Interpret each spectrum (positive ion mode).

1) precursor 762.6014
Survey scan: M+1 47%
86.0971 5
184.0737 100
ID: Lipid: PC 34:0 (C42H84NO8P, [M+H]+). It comes off at 687 s.
Annotated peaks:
m/z 86.0971 C5H12N+
m/z 184.0737 C5H15NO4P+

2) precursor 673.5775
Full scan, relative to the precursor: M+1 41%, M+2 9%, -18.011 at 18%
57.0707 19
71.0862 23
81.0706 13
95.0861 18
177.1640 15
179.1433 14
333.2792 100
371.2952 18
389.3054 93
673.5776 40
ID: Ion C43H77O5+; neutral C43H76O5, RDBE 6; structure open. It comes off at 687 s.
Annotated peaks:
m/z 57.0707 C4H9+
m/z 71.0862 C5H11+
m/z 81.0706 C6H9+
m/z 95.0861 C7H11+
m/z 177.1640 C13H21+
m/z 179.1433 C12H19O+
m/z 333.2792 C22H37O2+
m/z 371.2952 C25H39O2+
m/z 389.3054 C25H41O3+
m/z 673.5776 C43H77O5+ precursor

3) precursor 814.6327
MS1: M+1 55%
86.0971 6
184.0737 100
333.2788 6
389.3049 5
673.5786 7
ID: PC 38:2, C46H88NO8P, [M+H]+; phosphatidylcholine by its class-specific fragments. Sum composition; the individual chains are not resolved. It comes off at 688 s.
Annotated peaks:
m/z 86.0971 C5H12N+
m/z 184.0737 C5H15NO4P+
m/z 673.5786 C43H77O5+

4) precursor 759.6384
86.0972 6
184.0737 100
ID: Fragments are those of a sphingomyelin. Mass fits SM 38:1;O2, C43H87N2O6P, as [M+H]+. It comes off at 693 s.
Annotated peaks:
m/z 86.0972 C5H12N+
m/z 184.0737 C5H15NO4P+

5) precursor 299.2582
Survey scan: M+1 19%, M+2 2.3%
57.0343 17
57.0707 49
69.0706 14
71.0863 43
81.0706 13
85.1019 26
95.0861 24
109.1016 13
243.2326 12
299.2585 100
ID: Ion formula C18H35O3+; adduct and structure open. Likely class: Glycerolipids. It comes off at 695 s.
Annotated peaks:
m/z 57.0343 C3H5O+
m/z 57.0707 C4H9+
m/z 69.0706 C5H9+
m/z 71.0863 C5H11+
m/z 81.0706 C6H9+
m/z 85.1019 C6H13+
m/z 95.0861 C7H11+
m/z 109.1016 C8H13+
m/z 243.2326 C15H31O2+ (C3H4O lost)
m/z 299.2585 C18H35O3+ precursor

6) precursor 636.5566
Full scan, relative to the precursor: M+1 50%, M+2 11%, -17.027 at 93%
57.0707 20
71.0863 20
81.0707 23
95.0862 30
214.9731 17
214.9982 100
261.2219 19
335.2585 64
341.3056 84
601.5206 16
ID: DG 18:0_18:3, C39H70O5, [M+NH4]+; diacylglycerol by its class-specific fragments. It comes off at 695 s.
Annotated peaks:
m/z 57.0707 C4H9+
m/z 71.0863 C5H11+
m/z 81.0707 C6H9+
m/z 95.0862 C7H11+
m/z 261.2219 C18H29O+
m/z 335.2585 C21H35O3+
m/z 341.3056 C21H41O3+
m/z 601.5206 C39H69O4+ (H2O + NH3 lost)

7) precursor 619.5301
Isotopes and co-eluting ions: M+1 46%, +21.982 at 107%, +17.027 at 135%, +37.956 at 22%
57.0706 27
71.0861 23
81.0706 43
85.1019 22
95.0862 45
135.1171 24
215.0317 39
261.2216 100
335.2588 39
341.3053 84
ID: C39H71O5+; most likely C39H70O5 as [M+H]+. No structure assigned. Likely class: Glycerolipids. It comes off at 696 s.
Annotated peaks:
m/z 57.0706 C4H9+
m/z 71.0861 C5H11+
m/z 81.0706 C6H9+
m/z 85.1019 C6H13+
m/z 95.0862 C7H11+
m/z 135.1171 C10H15+
m/z 261.2216 C18H29O+
m/z 335.2588 C21H35O3+
m/z 341.3053 C21H41O3+

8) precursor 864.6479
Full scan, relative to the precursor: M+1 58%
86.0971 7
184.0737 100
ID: [M+H]+ of PC 42:5, C50H90NO8P (rule-based lipid annotation). Only the total of carbons and double bonds is known. It comes off at 696 s.
Annotated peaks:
m/z 86.0971 C5H12N+
m/z 184.0737 C5H15NO4P+

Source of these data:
Organism or sample type: Danio rerio
Mass spectrometer: Thermo Q Exactive HF-X Orbitrap
Preparation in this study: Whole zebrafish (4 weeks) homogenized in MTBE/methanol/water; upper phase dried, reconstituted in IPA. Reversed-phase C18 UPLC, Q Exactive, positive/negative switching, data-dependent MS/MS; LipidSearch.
Genotype: tango2 mutant
Time: 4 weeks
Material: muscle
Method: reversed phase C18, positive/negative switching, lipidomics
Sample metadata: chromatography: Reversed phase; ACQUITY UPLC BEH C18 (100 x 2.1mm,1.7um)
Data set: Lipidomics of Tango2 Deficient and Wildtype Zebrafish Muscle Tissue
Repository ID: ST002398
